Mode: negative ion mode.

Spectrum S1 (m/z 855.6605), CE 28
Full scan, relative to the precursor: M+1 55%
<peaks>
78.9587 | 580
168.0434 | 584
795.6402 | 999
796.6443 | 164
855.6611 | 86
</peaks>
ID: Level 3: SM 42:3;O2 | C47H91N2O6P | [M+HCOO]-. Only the total of carbons and double bonds is known. It comes off at 537 s.
Peaks: 78.9587 = O3P- | 168.0434 = C4H11NO4P- | 795.6402 = C46H88N2O6P- (C2H4O2 lost) | 855.6611 = C48H92N2O8P- precursor

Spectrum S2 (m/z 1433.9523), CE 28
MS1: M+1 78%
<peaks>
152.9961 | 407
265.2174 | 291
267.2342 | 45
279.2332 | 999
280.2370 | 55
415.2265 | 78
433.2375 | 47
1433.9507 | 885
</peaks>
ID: Unknown. It comes off at 570 s.

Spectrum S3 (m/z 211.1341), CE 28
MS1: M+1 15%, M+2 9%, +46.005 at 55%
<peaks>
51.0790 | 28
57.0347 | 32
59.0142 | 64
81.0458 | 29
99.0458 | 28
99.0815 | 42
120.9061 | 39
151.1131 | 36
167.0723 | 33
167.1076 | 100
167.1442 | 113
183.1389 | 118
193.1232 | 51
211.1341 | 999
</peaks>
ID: Composition C12H19O3-; not identified further. Likely class: Fatty Acyls. It comes off at 890 s.
Peaks: 57.0347 = C3H5O- | 59.0142 = C2H3O2- | 99.0458 = C5H7O2- | 99.0815 = C6H11O- | 151.1131 = C10H15O- (C2H4O2 lost) | 167.0723 = C9H11O3- (C3H8 lost) | 167.1076 = C10H15O2- (C2H4O lost) | 167.1442 = C11H19O- (CO2 lost) | 183.1389 = C11H19O2- (CO lost) | 193.1232 = C12H17O2- (H2O lost) | 211.1341 = C12H19O3- precursor

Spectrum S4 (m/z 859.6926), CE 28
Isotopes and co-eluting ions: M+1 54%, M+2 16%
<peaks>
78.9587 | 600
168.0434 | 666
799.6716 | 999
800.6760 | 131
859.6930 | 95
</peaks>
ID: sphingomyelin; SM 42:1;O2; C47H95N2O6P; [M+HCOO]-. Only the total of carbons and double bonds is known. It comes off at 563 s.
Peaks: 78.9587 = O3P- | 168.0434 = C4H11NO4P- | 799.6716 = C46H92N2O6P- (C2H4O2 lost) | 859.6930 = C48H96N2O8P- precursor

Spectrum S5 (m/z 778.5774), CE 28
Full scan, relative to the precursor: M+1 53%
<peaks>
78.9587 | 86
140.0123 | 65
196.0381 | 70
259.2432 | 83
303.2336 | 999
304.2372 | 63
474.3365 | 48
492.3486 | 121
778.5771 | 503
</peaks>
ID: Likely formula C45H82NO7P ([M-H]-, ion C45H81NO7P-). It comes off at 548 s.
Peaks: 78.9587 = O3P- | 140.0123 = C2H7NO4P- | 196.0381 = C5H11NO5P- | 259.2432 = C19H31- | 303.2336 = C20H31O2- | 474.3365 = C25H49NO5P- | 492.3486 = C25H51NO6P- | 778.5771 = C45H81NO7P- precursor

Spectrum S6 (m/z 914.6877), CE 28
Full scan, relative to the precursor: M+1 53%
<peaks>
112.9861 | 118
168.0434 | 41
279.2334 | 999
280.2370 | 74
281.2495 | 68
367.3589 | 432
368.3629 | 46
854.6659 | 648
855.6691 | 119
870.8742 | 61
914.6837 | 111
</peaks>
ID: Lipid: PC 18:2_24:0 (C50H96NO8P, [M+HCOO]-). Double-bond positions are not determined. It comes off at 560 s.
Peaks: 168.0434 = C4H11NO4P- | 279.2334 = C18H31O2- | 281.2495 = C18H33O2- | 367.3589 = C24H47O2- | 854.6659 = C49H93NO8P- (C2H4O2 lost) | 914.6837 = C51H97NO10P- precursor

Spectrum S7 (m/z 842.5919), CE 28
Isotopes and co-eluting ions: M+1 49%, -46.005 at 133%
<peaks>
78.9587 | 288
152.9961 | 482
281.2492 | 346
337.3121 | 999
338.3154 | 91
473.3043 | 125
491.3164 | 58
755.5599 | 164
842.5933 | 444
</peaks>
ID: PS 18:1_22:1, C46H86NO10P, [M-H]-; phosphatidylserine by its class-specific fragments. Double-bond positions are not determined. It comes off at 538 s.
Peaks: 78.9587 = O3P- | 152.9961 = C3H6O5P- | 281.2492 = C18H33O2- | 337.3121 = C22H41O2- | 473.3043 = C25H46O6P- | 491.3164 = C25H48O7P- | 755.5599 = C43H80O8P- (C3H5NO2 lost) | 842.5933 = C46H85NO10P- precursor

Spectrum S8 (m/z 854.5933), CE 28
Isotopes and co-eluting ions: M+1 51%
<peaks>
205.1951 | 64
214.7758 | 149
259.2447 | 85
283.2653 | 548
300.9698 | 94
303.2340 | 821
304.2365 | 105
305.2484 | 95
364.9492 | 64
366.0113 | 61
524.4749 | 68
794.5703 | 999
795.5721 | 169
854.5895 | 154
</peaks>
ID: phosphatidylcholine; PC 18:0_20:4; C46H84NO8P; [M+HCOO]-. Double-bond positions are not determined. It comes off at 666 s.
Peaks: 259.2447 = C19H31- | 283.2653 = C18H35O2- | 303.2340 = C20H31O2- | 305.2484 = C20H33O2- | 794.5703 = C45H81NO8P- (C2H4O2 lost) | 854.5895 = C47H85NO10P- precursor

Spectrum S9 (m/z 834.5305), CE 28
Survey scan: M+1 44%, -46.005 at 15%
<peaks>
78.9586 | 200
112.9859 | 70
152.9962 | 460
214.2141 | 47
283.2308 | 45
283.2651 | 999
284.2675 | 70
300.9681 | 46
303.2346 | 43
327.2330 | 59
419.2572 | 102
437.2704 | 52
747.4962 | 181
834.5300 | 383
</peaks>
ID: PS 18:0_22:6, C46H78NO10P, [M-H]-; phosphatidylserine by its class-specific fragments. Chain lengths come from the fragments; sn-positions and double-bond positions are open. It comes off at 735 s.
Peaks: 78.9586 = O3P- | 152.9962 = C3H6O5P- | 283.2651 = C18H35O2- | 303.2346 = C20H31O2- | 327.2330 = C22H31O2- | 419.2572 = C21H40O6P- | 437.2704 = C28H37O4- | 747.4962 = C43H72O8P- (C3H5NO2 lost) | 834.5300 = C46H77NO10P- precursor

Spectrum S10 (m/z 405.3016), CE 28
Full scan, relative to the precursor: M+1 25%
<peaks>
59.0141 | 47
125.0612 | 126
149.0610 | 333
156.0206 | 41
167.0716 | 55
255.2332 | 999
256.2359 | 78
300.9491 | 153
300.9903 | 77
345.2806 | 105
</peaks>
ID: Composition C25H41O4-; not identified further. It comes off at 594 s.
Peaks: 59.0141 = C2H3O2- | 125.0612 = C7H9O2- | 149.0610 = C9H9O2- | 167.0716 = C9H11O3- | 255.2332 = C16H31O2- | 345.2806 = C23H37O2- (C2H4O2 lost)

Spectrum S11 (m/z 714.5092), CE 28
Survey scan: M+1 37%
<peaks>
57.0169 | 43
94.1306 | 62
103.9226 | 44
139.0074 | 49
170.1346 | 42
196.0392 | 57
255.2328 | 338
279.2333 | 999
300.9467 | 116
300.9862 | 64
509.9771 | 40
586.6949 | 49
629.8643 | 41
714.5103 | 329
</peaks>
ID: phosphatidylethanolamine; PE 16:0_18:2; C39H74NO8P; [M-H]-. It comes off at 656 s.
Peaks: 196.0392 = C5H11NO5P- | 255.2328 = C16H31O2- | 279.2333 = C18H31O2- | 714.5103 = C39H73NO8P- precursor

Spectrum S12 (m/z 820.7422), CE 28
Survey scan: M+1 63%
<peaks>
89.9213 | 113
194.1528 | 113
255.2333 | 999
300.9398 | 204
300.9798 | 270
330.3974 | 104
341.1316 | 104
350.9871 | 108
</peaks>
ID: No annotation. It comes off at 589 s.

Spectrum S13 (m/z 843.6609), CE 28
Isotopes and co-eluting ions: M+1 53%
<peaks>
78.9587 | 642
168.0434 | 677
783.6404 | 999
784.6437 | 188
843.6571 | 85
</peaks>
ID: Lipid: SM 41:2;O2 (C46H91N2O6P, [M+HCOO]-). Only the total of carbons and double bonds is known. It comes off at 542 s.
Peaks: 78.9587 = O3P- | 168.0434 = C4H11NO4P- | 783.6404 = C45H88N2O6P- (C2H4O2 lost) | 843.6571 = C47H92N2O8P- precursor

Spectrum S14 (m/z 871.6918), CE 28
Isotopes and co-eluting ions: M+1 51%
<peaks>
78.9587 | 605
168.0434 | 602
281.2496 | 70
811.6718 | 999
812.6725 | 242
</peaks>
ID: SM 43:2;O2, C48H95N2O6P, [M+HCOO]-; sphingomyelin by its class-specific fragments. It comes off at 555 s.
Peaks: 78.9587 = O3P- | 168.0434 = C4H11NO4P- | 281.2496 = C18H33O2- | 811.6718 = C47H92N2O6P- (C2H4O2 lost)

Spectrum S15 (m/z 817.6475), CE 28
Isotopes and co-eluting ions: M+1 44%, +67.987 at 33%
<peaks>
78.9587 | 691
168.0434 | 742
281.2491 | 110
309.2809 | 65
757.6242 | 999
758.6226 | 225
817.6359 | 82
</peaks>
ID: Level 3: SM 39:1;O2 | C44H89N2O6P | [M+HCOO]-. It comes off at 544 s.
Peaks: 78.9587 = O3P- | 168.0434 = C4H11NO4P- | 281.2491 = C18H33O2- | 309.2809 = C20H37O2- | 757.6242 = C43H86N2O6P- (C2H4O2 lost) | 817.6359 = C45H90N2O8P- precursor

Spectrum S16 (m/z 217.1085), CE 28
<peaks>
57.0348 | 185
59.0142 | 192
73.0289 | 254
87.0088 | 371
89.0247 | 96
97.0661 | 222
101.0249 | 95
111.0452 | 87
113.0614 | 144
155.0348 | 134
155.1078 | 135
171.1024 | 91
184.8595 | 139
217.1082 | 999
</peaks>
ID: Composition C10H17O5-; not identified further. It comes off at 670 s.
Peaks: 57.0348 = C3H5O- | 59.0142 = C2H3O2- | 73.0289 = C3H5O2- | 87.0088 = C3H3O3- | 89.0247 = C3H5O3- | 97.0661 = C6H9O- | 101.0249 = C4H5O3- | 111.0452 = C6H7O2- | 113.0614 = C6H9O2- | 155.0348 = C7H7O4- (C3H10O lost) | 155.1078 = C9H15O2- (CH2O3 lost) | 171.1024 = C9H15O3- (CH2O2 lost) | 217.1082 = C10H17O5- precursor

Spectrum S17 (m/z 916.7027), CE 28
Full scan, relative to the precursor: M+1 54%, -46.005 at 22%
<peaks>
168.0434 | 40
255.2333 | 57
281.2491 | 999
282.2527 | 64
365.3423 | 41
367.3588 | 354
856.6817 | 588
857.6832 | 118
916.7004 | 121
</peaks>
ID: phosphatidylcholine; PC 18:1_24:0; C50H98NO8P; [M+HCOO]-. It comes off at 569 s.
Peaks: 168.0434 = C4H11NO4P- | 255.2333 = C16H31O2- | 281.2491 = C18H33O2- | 365.3423 = C24H45O2- | 367.3588 = C24H47O2- | 856.6817 = C49H95NO8P- (C2H4O2 lost) | 916.7004 = C51H99NO10P- precursor

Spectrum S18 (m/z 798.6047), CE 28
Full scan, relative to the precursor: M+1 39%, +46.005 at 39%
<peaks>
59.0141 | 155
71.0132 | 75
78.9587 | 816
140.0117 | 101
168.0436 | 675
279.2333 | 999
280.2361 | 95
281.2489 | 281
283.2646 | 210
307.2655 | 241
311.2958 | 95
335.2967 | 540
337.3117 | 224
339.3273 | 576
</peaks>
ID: [M-H]- of PE 40:2, C45H86NO8P (rule-based lipid annotation). Only the total of carbons and double bonds is known. It comes off at 555 s.
Peaks: 59.0141 = C2H3O2- | 71.0132 = C3H3O2- | 78.9587 = O3P- | 140.0117 = C2H7NO4P- | 168.0436 = C4H11NO4P- | 279.2333 = C18H31O2- | 281.2489 = C18H33O2- | 283.2646 = C18H35O2- | 307.2655 = C20H35O2- | 311.2958 = C20H39O2- | 335.2967 = C22H39O2- | 337.3117 = C22H41O2- | 339.3273 = C22H43O2-

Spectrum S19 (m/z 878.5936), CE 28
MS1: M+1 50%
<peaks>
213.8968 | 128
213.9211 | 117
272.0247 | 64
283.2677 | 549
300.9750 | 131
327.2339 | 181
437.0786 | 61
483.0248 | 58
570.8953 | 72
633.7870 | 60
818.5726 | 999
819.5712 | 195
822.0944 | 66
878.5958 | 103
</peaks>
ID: Likely formula C48H84NO8P ([M+HCOO]-, ion C49H85NO10P-). Likely class: Glycerophospholipids. It comes off at 667 s.
Peaks: 300.9750 = C10H6O9P- | 327.2339 = C22H31O2- | 818.5726 = C47H81NO8P- (C2H4O2 lost) | 878.5958 = C49H85NO10P- precursor

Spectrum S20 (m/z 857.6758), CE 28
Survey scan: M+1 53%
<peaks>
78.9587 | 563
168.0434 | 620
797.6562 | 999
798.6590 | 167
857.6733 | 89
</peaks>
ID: Lipid: SM 42:2;O2 (C47H93N2O6P, [M+HCOO]-). It comes off at 555 s.
Peaks: 78.9587 = O3P- | 168.0434 = C4H11NO4P- | 797.6562 = C46H90N2O6P- (C2H4O2 lost) | 857.6733 = C48H94N2O8P- precursor

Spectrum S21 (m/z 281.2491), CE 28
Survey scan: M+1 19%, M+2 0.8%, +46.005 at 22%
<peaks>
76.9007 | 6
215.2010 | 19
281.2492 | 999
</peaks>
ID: Composition C18H33O2-; not identified further. This ion alone may not settle the call. It comes off at 613 s.
Peaks: 215.2010 = C13H27O2- (C5H6 lost) | 281.2492 = C18H33O2- precursor

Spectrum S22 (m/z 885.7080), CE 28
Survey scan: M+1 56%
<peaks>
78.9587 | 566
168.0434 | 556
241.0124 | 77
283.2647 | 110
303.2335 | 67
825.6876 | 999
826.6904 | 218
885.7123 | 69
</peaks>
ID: sphingomyelin; SM 44:2;O2; C49H97N2O6P; [M+HCOO]-. Only the total of carbons and double bonds is known. It comes off at 560 s.
Peaks: 78.9587 = O3P- | 168.0434 = C4H11NO4P- | 241.0124 = C6H10O8P- | 283.2647 = C18H35O2- | 303.2335 = C20H31O2- | 825.6876 = C48H94N2O6P- (C2H4O2 lost) | 885.7123 = C50H98N2O8P- precursor

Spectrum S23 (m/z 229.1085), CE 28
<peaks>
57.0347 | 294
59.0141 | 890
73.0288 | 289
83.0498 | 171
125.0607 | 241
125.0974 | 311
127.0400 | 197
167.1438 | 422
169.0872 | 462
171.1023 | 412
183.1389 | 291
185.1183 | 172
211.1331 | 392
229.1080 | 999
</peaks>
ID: Composition C11H17O5-; not identified further. It comes off at 643 s.
Peaks: 57.0347 = C3H5O- | 59.0141 = C2H3O2- | 73.0288 = C3H5O2- | 83.0498 = C5H7O- | 125.0607 = C7H9O2- | 125.0974 = C8H13O- | 127.0400 = C6H7O3- | 169.0872 = C9H13O3- (C2H4O2 lost) | 171.1023 = C9H15O3- (C2H2O2 lost) | 185.1183 = C10H17O3- (CO2 lost) | 229.1080 = C11H17O5- precursor

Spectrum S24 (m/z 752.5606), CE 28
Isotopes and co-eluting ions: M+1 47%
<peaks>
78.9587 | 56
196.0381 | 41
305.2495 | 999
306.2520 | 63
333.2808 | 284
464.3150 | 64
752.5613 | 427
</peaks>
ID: Likely formula C43H80NO7P ([M-H]-, ion C43H79NO7P-). It comes off at 541 s.
Peaks: 78.9587 = O3P- | 196.0381 = C5H11NO5P- | 305.2495 = C20H33O2- | 333.2808 = C22H37O2- | 464.3150 = C23H47NO6P- | 752.5613 = C43H79NO7P- precursor

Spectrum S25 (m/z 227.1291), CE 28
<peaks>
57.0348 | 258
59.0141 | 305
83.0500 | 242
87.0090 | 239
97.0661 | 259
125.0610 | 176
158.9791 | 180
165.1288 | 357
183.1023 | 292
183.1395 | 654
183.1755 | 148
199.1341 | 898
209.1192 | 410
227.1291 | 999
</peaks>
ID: Composition C12H19O4-; not identified further. It comes off at 892 s.
Peaks: 57.0348 = C3H5O- | 59.0141 = C2H3O2- | 83.0500 = C5H7O- | 87.0090 = C3H3O3- | 97.0661 = C6H9O- | 125.0610 = C7H9O2- | 165.1288 = C11H17O- (CH2O3 lost) | 183.1023 = C10H15O3- (C2H4O lost) | 183.1395 = C11H19O2- (CO2 lost) | 199.1341 = C11H19O3- (CO lost) | 209.1192 = C12H17O3- (H2O lost) | 227.1291 = C12H19O4- precursor

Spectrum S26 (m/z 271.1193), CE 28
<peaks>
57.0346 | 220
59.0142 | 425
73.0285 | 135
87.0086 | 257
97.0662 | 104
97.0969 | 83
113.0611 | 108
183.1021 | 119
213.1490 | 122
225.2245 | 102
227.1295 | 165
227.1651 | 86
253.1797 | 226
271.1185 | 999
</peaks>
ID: Composition C13H19O6-; not identified further. It comes off at 666 s.
Peaks: 57.0346 = C3H5O- | 59.0142 = C2H3O2- | 87.0086 = C3H3O3- | 97.0662 = C6H9O- | 113.0611 = C6H9O2- | 183.1021 = C10H15O3- (C3H4O3 lost) | 227.1295 = C12H19O4- (CO2 lost) | 271.1185 = C13H19O6- precursor

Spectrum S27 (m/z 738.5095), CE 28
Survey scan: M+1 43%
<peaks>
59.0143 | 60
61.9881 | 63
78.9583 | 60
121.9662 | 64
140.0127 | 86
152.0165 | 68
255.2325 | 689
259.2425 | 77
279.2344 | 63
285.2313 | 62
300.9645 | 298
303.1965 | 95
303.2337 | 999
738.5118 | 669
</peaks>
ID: Fragments are those of a phosphatidylethanolamine. Mass fits PE 16:0_20:4, C41H74NO8P, as [M-H]-. Chain lengths come from the fragments; sn-positions and double-bond positions are open. It comes off at 657 s.
Peaks: 59.0143 = C2H3O2- | 78.9583 = O3P- | 140.0127 = C2H7NO4P- | 255.2325 = C16H31O2- | 259.2425 = C19H31- | 279.2344 = C18H31O2- | 303.1965 = C19H27O3- | 303.2337 = C20H31O2- | 738.5118 = C41H73NO8P- precursor

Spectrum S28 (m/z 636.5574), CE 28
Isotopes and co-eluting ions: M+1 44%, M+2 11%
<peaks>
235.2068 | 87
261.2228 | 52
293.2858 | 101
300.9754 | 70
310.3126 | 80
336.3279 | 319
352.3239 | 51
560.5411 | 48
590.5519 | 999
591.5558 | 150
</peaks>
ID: Composition C39H74NO5-; not identified further. It comes off at 541 s.
Peaks: 235.2068 = C16H27O- | 261.2228 = C18H29O- | 293.2858 = C20H37O- | 310.3126 = C20H40NO- | 336.3279 = C22H42NO- | 352.3239 = C22H42NO2- | 560.5411 = C37H70NO2- (C2H4O3 lost) | 590.5519 = C38H72NO3- (CH2O2 lost)

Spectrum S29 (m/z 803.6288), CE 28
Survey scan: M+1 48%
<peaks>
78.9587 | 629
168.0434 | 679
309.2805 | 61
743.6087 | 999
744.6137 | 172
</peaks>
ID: SM 38:1;O2, C43H87N2O6P, [M+HCOO]-; sphingomyelin by its class-specific fragments. Sum composition; the individual chains are not resolved. It comes off at 539 s.
Peaks: 78.9587 = O3P- | 168.0434 = C4H11NO4P- | 309.2805 = C20H37O2- | 743.6087 = C42H84N2O6P- (C2H4O2 lost)

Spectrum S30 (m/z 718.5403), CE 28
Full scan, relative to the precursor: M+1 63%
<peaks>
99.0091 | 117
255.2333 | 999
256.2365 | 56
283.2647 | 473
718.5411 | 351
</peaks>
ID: Level 3: PE 16:0_18:0 | C39H78NO8P | [M-H]-. It comes off at 540 s.
Peaks: 99.0091 = C4H3O3- | 255.2333 = C16H31O2- | 283.2647 = C18H35O2- | 718.5411 = C39H77NO8P- precursor

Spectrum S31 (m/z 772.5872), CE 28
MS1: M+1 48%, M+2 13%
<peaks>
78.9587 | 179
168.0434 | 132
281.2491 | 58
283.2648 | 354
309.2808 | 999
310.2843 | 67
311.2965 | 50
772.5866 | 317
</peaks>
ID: Level 3: PE 18:0_20:1 | C43H84NO8P | [M-H]-. Double-bond positions are not determined. It comes off at 551 s.
Peaks: 78.9587 = O3P- | 168.0434 = C4H11NO4P- | 281.2491 = C18H33O2- | 283.2648 = C18H35O2- | 309.2808 = C20H37O2- | 311.2965 = C20H39O2- | 772.5866 = C43H83NO8P- precursor

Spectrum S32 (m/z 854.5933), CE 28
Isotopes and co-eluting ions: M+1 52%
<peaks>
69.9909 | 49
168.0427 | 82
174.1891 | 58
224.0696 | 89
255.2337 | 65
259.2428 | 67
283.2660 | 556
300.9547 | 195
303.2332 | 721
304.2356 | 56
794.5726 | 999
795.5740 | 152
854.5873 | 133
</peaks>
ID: Level 3: PC 18:0_20:4 | C46H84NO8P | [M+HCOO]-. Double-bond positions are not determined. It comes off at 639 s.
Peaks: 168.0427 = C4H11NO4P- | 224.0696 = C7H15NO5P- | 255.2337 = C16H31O2- | 259.2428 = C19H31- | 303.2332 = C20H31O2- | 794.5726 = C45H81NO8P- (C2H4O2 lost) | 854.5873 = C47H85NO10P- precursor

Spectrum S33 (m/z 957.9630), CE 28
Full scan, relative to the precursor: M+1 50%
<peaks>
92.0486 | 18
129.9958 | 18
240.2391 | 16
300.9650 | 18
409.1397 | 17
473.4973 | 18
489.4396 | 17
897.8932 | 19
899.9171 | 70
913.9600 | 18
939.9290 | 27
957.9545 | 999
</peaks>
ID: Not annotated. It comes off at 586 s.

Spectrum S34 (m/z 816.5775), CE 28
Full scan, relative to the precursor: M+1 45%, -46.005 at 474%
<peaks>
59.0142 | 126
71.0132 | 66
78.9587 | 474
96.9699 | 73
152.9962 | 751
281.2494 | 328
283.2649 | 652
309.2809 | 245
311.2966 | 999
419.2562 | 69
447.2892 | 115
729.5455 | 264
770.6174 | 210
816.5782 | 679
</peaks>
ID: Fragments are those of a phosphatidylserine. Mass fits PS 38:1, C44H84NO10P, as [M-H]-. It comes off at 540 s.
Peaks: 59.0142 = C2H3O2- | 71.0132 = C3H3O2- | 78.9587 = O3P- | 96.9699 = H2O4P- | 152.9962 = C3H6O5P- | 281.2494 = C18H33O2- | 283.2649 = C18H35O2- | 309.2809 = C20H37O2- | 311.2966 = C20H39O2- | 419.2562 = C21H40O6P- | 729.5455 = C41H78O8P- (C3H5NO2 lost) | 816.5782 = C44H83NO10P- precursor

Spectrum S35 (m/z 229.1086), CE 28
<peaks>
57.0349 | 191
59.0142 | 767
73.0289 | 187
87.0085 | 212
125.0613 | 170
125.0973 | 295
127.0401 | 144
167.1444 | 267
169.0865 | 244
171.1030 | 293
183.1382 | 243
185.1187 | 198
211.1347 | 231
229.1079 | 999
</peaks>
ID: Composition C11H17O5-; not identified further. It comes off at 681 s.
Peaks: 57.0349 = C3H5O- | 59.0142 = C2H3O2- | 73.0289 = C3H5O2- | 87.0085 = C3H3O3- | 125.0613 = C7H9O2- | 125.0973 = C8H13O- | 127.0401 = C6H7O3- | 169.0865 = C9H13O3- (C2H4O2 lost) | 171.1030 = C9H15O3- (C2H2O2 lost) | 185.1187 = C10H17O3- (CO2 lost) | 229.1079 = C11H17O5- precursor

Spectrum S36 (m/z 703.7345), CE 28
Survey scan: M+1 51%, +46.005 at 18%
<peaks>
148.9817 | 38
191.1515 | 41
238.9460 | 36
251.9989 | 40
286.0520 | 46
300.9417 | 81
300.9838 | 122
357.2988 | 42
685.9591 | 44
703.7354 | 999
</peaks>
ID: Unassigned. It comes off at 602 s.

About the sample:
Organism: Mus musculus
Instrument: Thermo Q Exactive HF hybrid Orbitrap
Medium: standard chow diet
Material: liver
Data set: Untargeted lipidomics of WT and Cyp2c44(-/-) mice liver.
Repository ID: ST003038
